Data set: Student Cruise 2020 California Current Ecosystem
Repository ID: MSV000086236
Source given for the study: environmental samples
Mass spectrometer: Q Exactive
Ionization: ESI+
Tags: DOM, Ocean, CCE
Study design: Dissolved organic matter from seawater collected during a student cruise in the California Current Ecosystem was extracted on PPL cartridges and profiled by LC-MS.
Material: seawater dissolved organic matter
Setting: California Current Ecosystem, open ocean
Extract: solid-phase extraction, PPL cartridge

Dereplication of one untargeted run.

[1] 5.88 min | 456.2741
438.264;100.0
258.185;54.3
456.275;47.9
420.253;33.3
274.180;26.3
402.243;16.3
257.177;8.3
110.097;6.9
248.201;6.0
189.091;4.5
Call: The ion is C27H38NO5+.
Assigned peaks: m/z 110.097 C7H12N+; m/z 189.091 C12H13O2+; m/z 248.201 C16H26NO+; m/z 258.185 C17H24NO+; m/z 274.180 C17H24NO2+; m/z 402.243 C27H32NO2+ loss of 3 H2O; m/z 420.253 C27H34NO3+ loss of 2 H2O; m/z 438.264 C27H36NO4+ loss of H2O; m/z 456.275 C27H38NO5+ precursor

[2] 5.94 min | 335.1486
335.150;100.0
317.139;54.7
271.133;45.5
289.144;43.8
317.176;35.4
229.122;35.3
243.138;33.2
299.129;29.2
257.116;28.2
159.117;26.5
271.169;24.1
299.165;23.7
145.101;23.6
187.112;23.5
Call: The ion is C18H23O6+.
Assigned peaks: m/z 145.101 C11H13+; m/z 159.117 C12H15+; m/z 187.112 C13H15O+; m/z 243.138 C16H19O2+ loss of C2H4O4; m/z 271.133 C17H19O3+ loss of CH2O2 + H2O; m/z 289.144 C17H21O4+ loss of CH2O2; m/z 299.129 C18H19O4+ loss of 2 H2O; m/z 317.139 C18H21O5+ loss of H2O; m/z 335.150 C18H23O6+ precursor

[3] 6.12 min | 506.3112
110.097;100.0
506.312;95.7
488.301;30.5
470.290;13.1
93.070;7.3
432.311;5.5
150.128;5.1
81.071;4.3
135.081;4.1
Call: Tentative composition C28H44NO7+.
Assigned peaks: m/z 81.071 C6H9+; m/z 93.070 C7H9+; m/z 110.097 C7H12N+; m/z 135.081 C9H11O+; m/z 150.128 C10H16N+; m/z 432.311 C26H42NO4+ loss of C2H2O3; m/z 470.290 C28H40NO5+ loss of 2 H2O; m/z 488.301 C28H42NO6+ loss of H2O; m/z 506.312 C28H44NO7+ precursor

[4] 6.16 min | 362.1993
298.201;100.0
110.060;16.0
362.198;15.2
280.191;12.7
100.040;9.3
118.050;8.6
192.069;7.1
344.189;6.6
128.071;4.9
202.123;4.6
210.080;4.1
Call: C17H32NO5S+ fits the precursor and fragments; [M+H]+ of C17H31NO5S. Structure not assigned.
Assigned peaks: m/z 100.040 C4H6NO2+; m/z 110.060 C6H8NO+; m/z 118.050 C4H8NO3+; m/z 128.071 C6H10NO2+; m/z 192.069 C7H14NO3S+; m/z 210.080 C7H16NO4S+; m/z 280.191 C16H26NO3+ loss of CH6O2S; m/z 298.201 C16H28NO4+ loss of CH4OS; m/z 344.189 C17H30NO4S+ loss of H2O; m/z 362.198 C17H32NO5S+ precursor

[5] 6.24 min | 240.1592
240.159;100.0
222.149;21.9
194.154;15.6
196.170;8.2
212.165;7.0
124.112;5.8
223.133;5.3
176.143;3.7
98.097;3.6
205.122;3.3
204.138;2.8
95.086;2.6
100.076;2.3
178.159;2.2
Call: The ion is C13H22NO3+.
Assigned peaks: m/z 95.086 C7H11+; m/z 98.097 C6H12N+; m/z 100.076 C5H10NO+; m/z 124.112 C8H14N+; m/z 176.143 C12H18N+ loss of CH2O2 + H2O; m/z 178.159 C12H20N+ loss of CH2O3; m/z 194.154 C12H20NO+ loss of CH2O2; m/z 196.170 C12H22NO+ loss of CO2; m/z 204.138 C13H18NO+ loss of 2 H2O; m/z 205.122 C13H17O2+ loss of H2O + NH3; m/z 212.165 C12H22NO2+ loss of CO; m/z 222.149 C13H20NO2+ loss of H2O; m/z 223.133 C13H19O3+ loss of NH3; m/z 240.159 C13H22NO3+ precursor

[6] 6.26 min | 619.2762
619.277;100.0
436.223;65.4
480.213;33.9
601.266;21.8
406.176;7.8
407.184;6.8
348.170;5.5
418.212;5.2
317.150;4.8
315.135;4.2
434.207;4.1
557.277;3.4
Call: Likely formula C33H38N4O8 ([M+H]+, ion C33H39N4O8+).
Assigned peaks: m/z 315.135 C17H19N2O4+; m/z 317.150 C17H21N2O4+; m/z 406.176 C23H24N3O4+; m/z 407.184 C23H25N3O4+•; m/z 418.212 C25H28N3O3+; m/z 434.207 C25H28N3O4+; m/z 436.223 C25H30N3O4+; m/z 480.213 C26H30N3O6+; m/z 557.277 C32H37N4O5+ loss of CH2O3; m/z 601.266 C33H37N4O7+ loss of H2O; m/z 619.277 C33H39N4O8+ precursor

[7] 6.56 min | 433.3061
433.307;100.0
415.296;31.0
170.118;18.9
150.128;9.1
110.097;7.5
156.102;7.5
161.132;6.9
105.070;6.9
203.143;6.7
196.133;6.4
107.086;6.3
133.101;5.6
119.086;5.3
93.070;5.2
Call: The ion is C25H41N2O4+.
Assigned peaks: m/z 93.070 C7H9+; m/z 105.070 C8H9+; m/z 107.086 C8H11+; m/z 110.097 C7H12N+; m/z 119.086 C9H11+; m/z 133.101 C10H13+; m/z 150.128 C10H16N+; m/z 156.102 C8H14NO2+; m/z 161.132 C12H17+; m/z 170.118 C9H16NO2+; m/z 196.133 C11H18NO2+; m/z 203.143 C14H19O+; m/z 415.296 C25H39N2O3+ loss of H2O; m/z 433.307 C25H41N2O4+ precursor

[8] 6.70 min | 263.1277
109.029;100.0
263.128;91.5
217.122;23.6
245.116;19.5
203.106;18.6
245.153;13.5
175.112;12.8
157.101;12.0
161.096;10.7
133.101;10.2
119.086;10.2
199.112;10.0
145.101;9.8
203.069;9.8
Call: The ion is C15H19O4+.
Assigned peaks: m/z 109.029 C6H5O2+; m/z 119.086 C9H11+; m/z 133.101 C10H13+; m/z 145.101 C11H13+; m/z 157.101 C12H13+; m/z 161.096 C11H13O+; m/z 175.112 C12H15O+ loss of C3H4O3; m/z 199.112 C14H15O+ loss of CH2O2 + H2O; m/z 203.106 C13H15O2+ loss of C2H4O2; m/z 217.122 C14H17O2+ loss of CH2O2; m/z 263.128 C15H19O4+ precursor

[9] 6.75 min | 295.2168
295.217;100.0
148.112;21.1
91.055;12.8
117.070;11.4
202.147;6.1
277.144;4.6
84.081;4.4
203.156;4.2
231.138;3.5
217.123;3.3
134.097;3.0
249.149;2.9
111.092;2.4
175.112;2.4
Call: The ion is C20H27N2+.
Assigned peaks: m/z 84.081 C5H10N+; m/z 91.055 C7H7+; m/z 111.092 C6H11N2+; m/z 117.070 C9H9+; m/z 134.097 C9H12N+; m/z 148.112 C10H14N+; m/z 202.147 C13H18N2+•; m/z 295.217 C20H27N2+ precursor

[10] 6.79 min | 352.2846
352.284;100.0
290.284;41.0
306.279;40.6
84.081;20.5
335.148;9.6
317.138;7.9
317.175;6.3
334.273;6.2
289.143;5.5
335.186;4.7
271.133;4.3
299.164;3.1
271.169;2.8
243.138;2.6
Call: The ion is C21H38NO3+.
Assigned peaks: m/z 84.081 C5H10N+; m/z 290.284 C20H36N+ loss of CH2O3; m/z 306.279 C20H36NO+ loss of CH2O2; m/z 352.284 C21H38NO3+ precursor

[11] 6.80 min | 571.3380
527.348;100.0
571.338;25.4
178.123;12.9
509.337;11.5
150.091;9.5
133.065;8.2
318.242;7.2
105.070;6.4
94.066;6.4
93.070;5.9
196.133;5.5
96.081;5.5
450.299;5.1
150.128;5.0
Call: Likely formula C32H46N2O7 ([M+H]+, ion C32H47N2O7+).
Assigned peaks: m/z 93.070 C7H9+; m/z 94.066 C6H8N+; m/z 96.081 C6H10N+; m/z 105.070 C8H9+; m/z 133.065 C9H9O+; m/z 150.091 C9H12NO+; m/z 150.128 C10H16N+; m/z 178.123 C11H16NO+; m/z 196.133 C11H18NO2+; m/z 527.348 C31H47N2O5+ loss of CO2; m/z 571.338 C32H47N2O7+ precursor

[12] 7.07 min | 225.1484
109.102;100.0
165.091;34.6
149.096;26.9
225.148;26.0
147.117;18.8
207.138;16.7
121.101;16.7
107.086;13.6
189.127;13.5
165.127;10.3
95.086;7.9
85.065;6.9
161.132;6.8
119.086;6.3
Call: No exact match. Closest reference: 7-methylidene-10-oxo-4-propan-2-ylundec-5-enoic acid, C=C(C=CC(CCC(=O)O)C(C)C)CCC(C)=O ([M+H]+ 253.1798), shifted by -28.0313 (-C2H4). (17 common, 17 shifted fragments) So [M+H]+ of C13H20O3. The formula is firmer than the structure.
Assigned peaks: m/z 85.065 C5H9O+; m/z 95.086 C7H11+; m/z 107.086 C8H11+; m/z 109.102 C8H13+; m/z 119.086 C9H11+; m/z 121.101 C9H13+; m/z 147.117 C11H15+ loss of C2H6O3; m/z 149.096 C10H13O+ loss of C3H8O2; m/z 161.132 C12H17+ loss of CH2O2 + H2O; m/z 165.091 C10H13O2+ loss of C3H8O; m/z 165.127 C11H17O+ loss of C2H4O2; m/z 189.127 C13H17O+ loss of 2 H2O; m/z 207.138 C13H19O2+ loss of H2O; m/z 225.148 C13H21O3+ precursor

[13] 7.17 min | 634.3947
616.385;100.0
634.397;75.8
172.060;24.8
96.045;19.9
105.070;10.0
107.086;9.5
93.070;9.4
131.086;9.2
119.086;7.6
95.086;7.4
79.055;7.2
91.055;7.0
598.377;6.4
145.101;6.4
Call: The ion is C35H56NO9+.
Assigned peaks: m/z 79.055 C6H7+; m/z 91.055 C7H7+; m/z 93.070 C7H9+; m/z 95.086 C7H11+; m/z 96.045 C5H6NO+; m/z 105.070 C8H9+; m/z 107.086 C8H11+; m/z 119.086 C9H11+; m/z 131.086 C10H11+; m/z 145.101 C11H13+; m/z 172.060 C7H10NO4+; m/z 598.377 C35H52NO7+ loss of 2 H2O; m/z 616.385 C35H54NO8+ loss of H2O; m/z 634.397 C35H56NO9+ precursor

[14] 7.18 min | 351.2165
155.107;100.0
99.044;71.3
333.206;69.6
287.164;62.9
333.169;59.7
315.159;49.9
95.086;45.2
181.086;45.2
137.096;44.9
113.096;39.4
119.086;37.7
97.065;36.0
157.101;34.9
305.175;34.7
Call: The ion is C20H31O5+.
Assigned peaks: m/z 95.086 C7H11+; m/z 97.065 C6H9O+; m/z 99.044 C5H7O2+; m/z 113.096 C7H13O+; m/z 119.086 C9H11+; m/z 137.096 C9H13O+; m/z 155.107 C9H15O2+; m/z 157.101 C12H13+; m/z 181.086 C10H13O3+; m/z 287.164 C18H23O3+ loss of C2H8O2; m/z 305.175 C18H25O4+ loss of C2H6O; m/z 333.206 C20H29O4+ loss of H2O

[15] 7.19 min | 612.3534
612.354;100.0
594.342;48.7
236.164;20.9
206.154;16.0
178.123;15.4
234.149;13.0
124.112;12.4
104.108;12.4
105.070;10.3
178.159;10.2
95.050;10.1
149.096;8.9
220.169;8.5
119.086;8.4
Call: The ion is best explained as C35H50NO8+.
Assigned peaks: m/z 95.050 C6H7O+; m/z 104.108 C5H14NO+; m/z 105.070 C8H9+; m/z 119.086 C9H11+; m/z 124.112 C8H14N+; m/z 149.096 C10H13O+; m/z 178.123 C11H16NO+; m/z 178.159 C12H20N+; m/z 206.154 C13H20NO+; m/z 220.169 C14H22NO+; m/z 234.149 C14H20NO2+; m/z 236.164 C14H22NO2+; m/z 594.342 C35H48NO7+ loss of H2O; m/z 612.354 C35H50NO8+ precursor

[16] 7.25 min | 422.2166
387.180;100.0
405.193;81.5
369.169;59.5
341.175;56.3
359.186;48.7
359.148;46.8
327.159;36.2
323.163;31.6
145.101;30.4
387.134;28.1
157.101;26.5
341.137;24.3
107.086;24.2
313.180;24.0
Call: Likely formula C22H28O7 ([M+NH4]+, ion C22H32NO7+).
Assigned peaks: m/z 107.086 C8H11+; m/z 145.101 C11H13+; m/z 157.101 C12H13+; m/z 313.180 C20H25O3+; m/z 327.159 C20H23O4+ loss of C2H9NO3; m/z 341.175 C21H25O4+ loss of CH7NO3; m/z 359.186 C21H27O5+ loss of CH5NO2; m/z 387.180 C22H27O6+ loss of H2O + NH3; m/z 405.193 C22H29O7+ loss of NH3

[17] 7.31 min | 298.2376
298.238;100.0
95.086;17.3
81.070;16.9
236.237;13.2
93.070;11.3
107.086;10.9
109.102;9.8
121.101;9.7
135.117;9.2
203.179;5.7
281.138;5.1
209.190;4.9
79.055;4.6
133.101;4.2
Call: The ion is C17H32NO3+.
Assigned peaks: m/z 79.055 C6H7+; m/z 81.070 C6H9+; m/z 93.070 C7H9+; m/z 95.086 C7H11+; m/z 107.086 C8H11+; m/z 109.102 C8H13+; m/z 121.101 C9H13+; m/z 133.101 C10H13+; m/z 135.117 C10H15+; m/z 203.179 C15H23+ loss of C2H9NO3; m/z 209.190 C14H25O+ loss of C3H7NO2; m/z 236.237 C16H30N+ loss of CH2O3; m/z 298.238 C17H32NO3+ precursor

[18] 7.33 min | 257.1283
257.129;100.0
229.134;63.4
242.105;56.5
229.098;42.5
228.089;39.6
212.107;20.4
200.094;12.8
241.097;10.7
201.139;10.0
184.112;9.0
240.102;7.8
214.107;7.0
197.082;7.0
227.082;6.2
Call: The ion is C15H17N2O2+.
Assigned peaks: m/z 184.112 C13H14N+ loss of C2H3NO2; m/z 200.094 C12H12N2O+•; m/z 201.139 C13H17N2+ loss of C2O2; m/z 212.107 C14H14NO+ loss of CH3NO; m/z 227.082 C13H11N2O2+ loss of C2H6; m/z 229.098 C13H13N2O2+ loss of C2H4; m/z 229.134 C14H17N2O+ loss of CO; m/z 240.102 C15H14NO2+ loss of NH3; m/z 241.097 C14H13N2O2+ loss of CH4; m/z 242.105 C14H14N2O2+•; m/z 257.129 C15H17N2O2+ precursor

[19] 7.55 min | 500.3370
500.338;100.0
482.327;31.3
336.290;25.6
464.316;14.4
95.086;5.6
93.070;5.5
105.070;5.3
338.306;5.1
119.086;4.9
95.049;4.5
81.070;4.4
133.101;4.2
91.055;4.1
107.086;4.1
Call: The ion is C30H46NO5+.
Assigned peaks: m/z 81.070 C6H9+; m/z 91.055 C7H7+; m/z 93.070 C7H9+; m/z 95.049 C6H7O+; m/z 95.086 C7H11+; m/z 105.070 C8H9+; m/z 107.086 C8H11+; m/z 119.086 C9H11+; m/z 133.101 C10H13+; m/z 336.290 C21H38NO2+; m/z 338.306 C21H40NO2+; m/z 464.316 C30H42NO3+ loss of 2 H2O; m/z 482.327 C30H44NO4+ loss of H2O; m/z 500.338 C30H46NO5+ precursor

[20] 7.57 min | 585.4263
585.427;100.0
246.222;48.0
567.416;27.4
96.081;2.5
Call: The ion is C35H57N2O5+.
Assigned peaks: m/z 96.081 C6H10N+; m/z 246.222 C17H28N+; m/z 567.416 C35H55N2O4+ loss of H2O; m/z 585.427 C35H57N2O5+ precursor
